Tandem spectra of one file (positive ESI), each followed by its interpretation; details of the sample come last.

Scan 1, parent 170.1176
55.055 39 C4H7+
79.054 39 C6H7+
83.086 64 C6H11+
97.101 100 C7H13+
107.086 85 C8H11+
124.112 41 C8H14N+
125.096 87 C8H13O+
135.081 37 C9H11O+
142.123 27
170.118 53 precursor
Level 3: related to the [M+H-H2O]+ ion of Azelaic acid, O=C(O)CCCCCCCC(=O)O, with +HN -O (-0.9840 Da). Ion formula C9H16NO2+. Treat the relationship as a lead only. Eluted at 147 s.

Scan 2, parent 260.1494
85.029 44 C4H5O2+
123.081 19 C8H11O+
161.096 18 C11H13O+
165.091 20 C10H13O2+
179.107 25 C11H15O2+
183.102 81 C10H15O3+
207.102 100 C12H15O3+
207.137 17
225.113 18 C12H17O4+
243.123 67 C12H19O5+
[M+H]+ of CAR 5:1;O, C12H21NO5 (rule-based lipid annotation). Eluted at 159 s.

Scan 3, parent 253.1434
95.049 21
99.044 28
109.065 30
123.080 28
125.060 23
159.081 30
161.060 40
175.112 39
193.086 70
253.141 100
No confident match or formula. Eluted at 139 s.

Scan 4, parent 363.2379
55.055 30 C4H7+
83.086 59 C6H11+
97.101 39 C7H13+
111.080 38 C7H11O+
125.096 46 C8H13O+
129.055 34 C6H9O3+
167.070 100 C9H11O3+
201.112 42 C10H17O4+
217.144 92 C11H21O4+
345.227 44 C18H33O6+
Likely formula C18H34O7 ([M+H]+, ion C18H35O7+). (p = 0.95). Eluted at 209 s.

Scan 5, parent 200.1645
56.050 28 C3H6N+
67.055 13 C5H7+
69.070 18 C5H9+
95.086 16 C7H11+
109.101 35 C8H13+
137.096 12 C9H13O+
141.050 17
154.122 100 C9H16NO+
168.139 14 C10H18NO+
200.165 71 precursor
Ion formula C11H22NO2+; adduct and structure open. (p = 1.00). Eluted at 202 s.

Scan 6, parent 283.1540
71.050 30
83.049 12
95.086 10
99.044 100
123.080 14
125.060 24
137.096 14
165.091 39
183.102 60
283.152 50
No annotation. Eluted at 178 s.

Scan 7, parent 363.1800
121.065 7 C8H9O+
131.049 10 C9H7O+
133.065 24 C9H9O+
135.080 9 C9H11O+
137.060 100 C8H9O2+
151.076 10 C9H11O2+
163.076 56 C10H11O2+
163.112 7 C11H15O+
167.071 24 C9H11O3+
363.183 9 precursor
Ion formula C20H27O6+; adduct and structure open. (p = 1.00). Eluted at 172 s.

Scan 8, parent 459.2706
56.050 7 C3H6N+
97.101 9 C7H13+
109.101 16 C8H13+
125.096 14 C8H13O+
137.096 11 C9H13O+
154.123 100 C9H16NO+
189.112 12 C9H17O4+
228.160 9 C12H22NO3+
245.139 18 C12H21O5+
416.264 22 C21H38NO7+
Likely formula C22H38N2O8 ([M+H]+, ion C22H39N2O8+). (p = 0.91). Eluted at 213 s.

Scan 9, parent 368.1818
148.050 5 C7H6N3O+
218.129 41 C12H16N3O+
218.151 2
236.115 2
236.140 100 C12H18N3O2+
236.164 2
Likely formula C17H25N3O6 ([M+H]+, ion C17H26N3O6+). Likely class: Pyrimidine nucleosides. (p = 0.91). Eluted at 163 s.
Chance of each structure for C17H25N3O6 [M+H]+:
- CCCCCC(O)c1cnc2ccn(C3OC(CO)C(O)C3O)c(=O)n12 (in silico), p=0.15
- something else, p=0.85

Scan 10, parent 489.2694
97.101 22 C7H13+
121.101 18 C9H13+
125.096 45 C8H13O+
163.112 21 C11H15O+
189.113 21 C9H17O4+
191.107 18 C12H15O2+
227.128 100 C12H19O4+
245.139 67 C12H21O5+
283.154 15 C15H23O5+
471.260 19 C24H39O9+
Ion formula C24H41O10+; adduct and structure open. (p = 0.98). Eluted at 241 s.

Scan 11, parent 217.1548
61.040 52
71.086 26 C5H11+
87.055 21 C3H7N2O+
93.070 27 C7H9+
95.086 98 C7H11+
113.096 49 C7H13O+
121.101 32 C9H13+
139.112 100 C9H15O+
142.123 30 C8H16NO+
157.123 49 C9H17O2+
Likely formula C10H20N2O3 ([M+H]+, ion C10H21N2O3+). (p = 0.80). Eluted at 164 s.

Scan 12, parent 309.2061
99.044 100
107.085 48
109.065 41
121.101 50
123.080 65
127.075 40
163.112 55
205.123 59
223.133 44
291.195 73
Unassigned. Eluted at 219 s.

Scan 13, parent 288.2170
107.086 8 C8H11+
121.065 7 C8H9O+
137.097 28 C9H13O+
147.117 7 C11H15+
149.096 15 C10H13O+
167.107 7
169.086 7
207.138 88 C13H19O2+
225.149 100 C13H21O3+
253.144 11
Likely formula C15H26O4 ([M+NH4]+, ion C15H30NO4+). (p = 0.94). Eluted at 177 s.

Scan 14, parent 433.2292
55.055 3
72.081 100 C4H10N+
86.097 5 C5H12N+
127.039 12 C6H7O3+
130.050 3
175.071 6 C6H11N2O4+
185.056 6 C7H9N2O4+
203.066 5 C7H11N2O5+
231.170 10 C11H23N2O3+
284.125 13 C12H18N3O5+
Likely formula C18H32N4O8 ([M+H]+, ion C18H33N4O8+). (p = 0.99). Eluted at 129 s.
Chance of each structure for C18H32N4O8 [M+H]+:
- CC(C)CC(NC(=O)C(NC(=O)C(CO)NC(=O)C(N)CC(=O)O)C(C)C)C(=O)O (in silico), p=0.09
- CC(C)CC(NC(=O)C(NC(=O)C(CC(=O)O)NC(=O)C(N)CO)C(C)C)C(=O)O (in silico), p=0.04
- something else, p=0.87

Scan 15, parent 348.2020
55.055 35 C4H7+
59.050 30 C3H7O+
83.049 44 C5H7O+
97.065 36 C6H9O+
125.060 58 C7H9O2+
125.096 45 C8H13O+
157.086 63 C8H13O3+
189.112 57 C9H17O4+
295.154 43 C16H23O5+
313.165 100 C16H25O6+
Likely formula C16H26O7 ([M+NH4]+, ion C16H30NO7+). (p = 0.81). Eluted at 207 s.

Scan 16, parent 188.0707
53.923 4
62.043 5
62.920 5
142.066 12 C10H8N+
142.124 7
153.091 9
154.855 8
156.038 12
170.060 100 C11H8NO+
188.071 19 precursor
Ion formula C11H10NO2+; adduct and structure open. (p = 1.00). Eluted at 113 s.

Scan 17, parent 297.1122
95.049 16 C6H7O+
99.044 24 C5H7O2+
99.081 17 C6H11O+
109.065 16 C7H9O+
123.080 19 C8H11O+
153.091 26
237.091 100 C16H13O2+
279.102 30 C18H15O3+
279.137 19
297.112 20 precursor
Ion formula C18H17O4+; adduct and structure open. May be an in-source fragment. (p = 0.99). Eluted at 169 s.

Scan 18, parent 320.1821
60.045 14 C2H6NO+
70.066 7 C4H8N+
86.097 64 C5H12N+
102.055 15 C4H8NO2+
129.066 15 C5H9N2O2+
146.118 100 C7H16NO2+
147.076 24 C5H11N2O3+
173.129 9 C8H17N2O2+
175.071 15 C6H11N2O4+
233.149 15 C10H21N2O4+
Likely formula C13H25N3O6 ([M+H]+, ion C13H26N3O6+). Likely class: Polypeptides. (p = 0.98). Eluted at 111 s.
Chance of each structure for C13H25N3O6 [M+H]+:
- COC(=O)C(CC(C)C)NC(=O)C(CO)NC(=O)C(N)CO (in silico), p=0.19
- CCC(C)C(NC(=O)C(CO)NC(=O)C(N)CO)C(=O)OC (in silico), p=0.03
- something else, p=0.78

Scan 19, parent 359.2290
72.081 100 C4H10N+
86.097 11 C5H12N+
146.117 10 C7H16NO2+
169.098 10 C8H13N2O2+
186.124 12 C8H16N3O2+
197.092 10 C9H13N2O3+
214.119 28 C9H16N3O3+
226.107 10 C11H16NO4+
243.134 8 C11H19N2O4+
260.161 10 C11H22N3O4+
Likely formula C16H30N4O5 ([M+H]+, ion C16H31N4O5+). (p = 0.97). Eluted at 157 s.
Chance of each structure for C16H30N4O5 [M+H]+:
- COC(=O)C(CC(C)C)NC(=O)C(CC(N)=O)NC(=O)C(N)C(C)C (in silico), p=0.06
- CCC(C)C(NC(=O)C(CC(N)=O)NC(=O)C(N)C(C)C)C(=O)OC (in silico), p=0.05
- something else, p=0.89

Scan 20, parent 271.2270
67.055 47 C5H7+
69.070 100 C5H9+
81.070 80 C6H9+
83.086 73 C6H11+
95.086 65 C7H11+
97.101 89 C7H13+
111.117 52 C8H15+
133.101 63 C10H13+
217.195 79 C16H25+
235.206 59 C16H27O+
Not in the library, but it fragments like 12-Hydroxy lauric acid (O=C(O)CCCCCCCCCCCO) offset by +54.0470 = +C4H6. Ion C16H31O3+, neutral C16H30O3. The formula is firmer than the structure. Eluted at 243 s.

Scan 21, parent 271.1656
56.050 16 C3H6N+
91.054 14 C7H7+
109.101 27 C8H13+
137.096 25 C9H13O+
154.123 100 C9H16NO+
165.070 30
172.133 25 C9H18NO2+
183.081 36
211.076 30
211.133 28 C12H19O3+
Ion formula C13H23N2O4+; adduct and structure open. This ion alone may not settle the call. (p = 0.96). Eluted at 148 s.

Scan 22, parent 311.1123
103.039 19 C4H7O3+
191.071 13 C11H11O3+
192.078 22 C11H12O3+•
197.081 53 C10H13O4+
206.058 34 C11H10O4+•
221.081 100 C12H13O4+
223.095 22
236.068 40 C12H12O5+•
251.090 27
275.092 20 C15H15O5+
Ion formula C15H19O7+; adduct and structure open. (p = 0.99). Eluted at 126 s.

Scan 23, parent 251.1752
57.034 3
58.066 4 C3H8N+
59.050 43
86.097 100 C5H12N+
88.076 14 C4H10NO+
117.091 6
120.081 4 C8H10N+
130.086 20 C6H12NO2+
148.076 4 C9H10NO+
251.176 50 precursor
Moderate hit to Lidocaine-N-Oxide, [N+]([O-])(CC)(CC)CC(=O)Nc1c(C)cccc1C; C14H22N2O2 as [M+H]+. The formula is firmer than the structure. Belongs to Carboxylic acids and derivatives. Eluted at 160 s.

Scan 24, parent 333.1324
90.055 5
120.081 6
137.060 83 C8H9O2+
167.070 100 C9H11O3+
266.934 5
313.127 18
Ion formula C18H21O6+; adduct and structure open. (p = 1.00). Eluted at 95 s.

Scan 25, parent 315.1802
81.070 35 C6H9+
97.101 33 C7H13+
109.065 32 C7H9O+
125.096 47 C8H13O+
127.075 58 C7H11O2+
137.060 100 C8H9O2+
155.071 39 C8H11O3+
173.081 61 C8H13O4+
283.096 29
315.181 32 precursor
Tentative composition C16H27O6+. (p = 0.77). Eluted at 234 s.

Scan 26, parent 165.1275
81.070 100 C6H9+
95.086 88 C7H11+
105.070 56 C8H9+
107.086 75 C8H11+
109.101 48 C8H13+
119.086 70 C9H11+
123.081 63 C8H11O+
147.081 46
147.117 39 C11H15+
165.128 84 precursor
Ion formula C11H17O+; adduct and structure open. (p = 1.00). Eluted at 199 s.

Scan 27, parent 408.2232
55.055 7 C4H7+
101.060 16 C5H9O2+
111.044 28 C6H7O2+
129.055 28 C6H9O3+
147.065 13 C6H11O4+
155.070 31 C8H11O3+
173.081 100 C8H13O4+
201.112 29 C10H17O4+
245.139 13 C12H21O5+
373.186 60 C18H29O8+
Likely formula C18H30O9 ([M+NH4]+, ion C18H34NO9+). (p = 1.00). Eluted at 212 s.
Chance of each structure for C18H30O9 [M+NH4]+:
- O=C(O)CCCCC(=O)OCCCCOC(=O)CCCCC(=O)OCCO (in silico), p=0.13
- something else, p=0.87

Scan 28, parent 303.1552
99.044 19 C5H7O2+
101.060 34 C5H9O2+
127.076 22 C7H11O2+
128.079 13
137.060 25 C8H9O2+
137.096 16 C9H13O+
154.123 24 C9H16NO+
239.139 42 C12H19N2O3+
267.134 100 C13H19N2O4+
285.145 21 C13H21N2O5+
Tentative composition C13H23N2O6+. (p = 0.80). Eluted at 163 s.

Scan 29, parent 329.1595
55.055 40 C4H7+
73.065 3
83.049 13 C5H7O+
101.060 57 C5H9O2+
111.044 100 C6H7O2+
112.076 4
129.055 92 C6H9O3+
147.065 43 C6H11O4+
183.102 21 C10H15O3+
201.112 87 C10H17O4+
Ion formula C16H25O7+; adduct and structure open. (p = 0.99). Eluted at 210 s.
Chance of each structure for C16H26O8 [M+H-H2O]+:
- 6-[4-(5-carboxypentanoyloxy)butoxy]-6-oxohexanoic acid, O=C(O)CCCCC(=O)OCCCCOC(=O)CCCCC(=O)O, p=0.31
- 6-[3-(5-carboxypentanoyloxy)butoxy]-6-oxohexanoic acid, CC(CCOC(=O)CCCCC(=O)O)OC(=O)CCCCC(=O)O, p=0.12
- CC(COC(=O)CCCCC(=O)O)COC(=O)CCCCC(=O)O, p=0.12
- something else, p=0.45

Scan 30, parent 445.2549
95.086 32 C7H11+
97.101 30 C7H13+
123.081 30 C8H11O+
125.096 25 C8H13O+
140.107 100 C8H14NO+
154.123 80 C9H16NO+
245.139 18 C12H21O5+
367.212 20 C20H31O6+
384.238 18 C20H34NO6+
402.249 65 C20H36NO7+
Likely formula C21H36N2O8 ([M+H]+, ion C21H37N2O8+). (p = 0.92). Eluted at 205 s.

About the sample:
Source: Homo sapiens
MS platform: Q Exactive
Study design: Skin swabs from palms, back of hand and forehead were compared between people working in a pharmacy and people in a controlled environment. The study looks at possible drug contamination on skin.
Material: skin swab
Dataset: Pharm vs Control Skin study
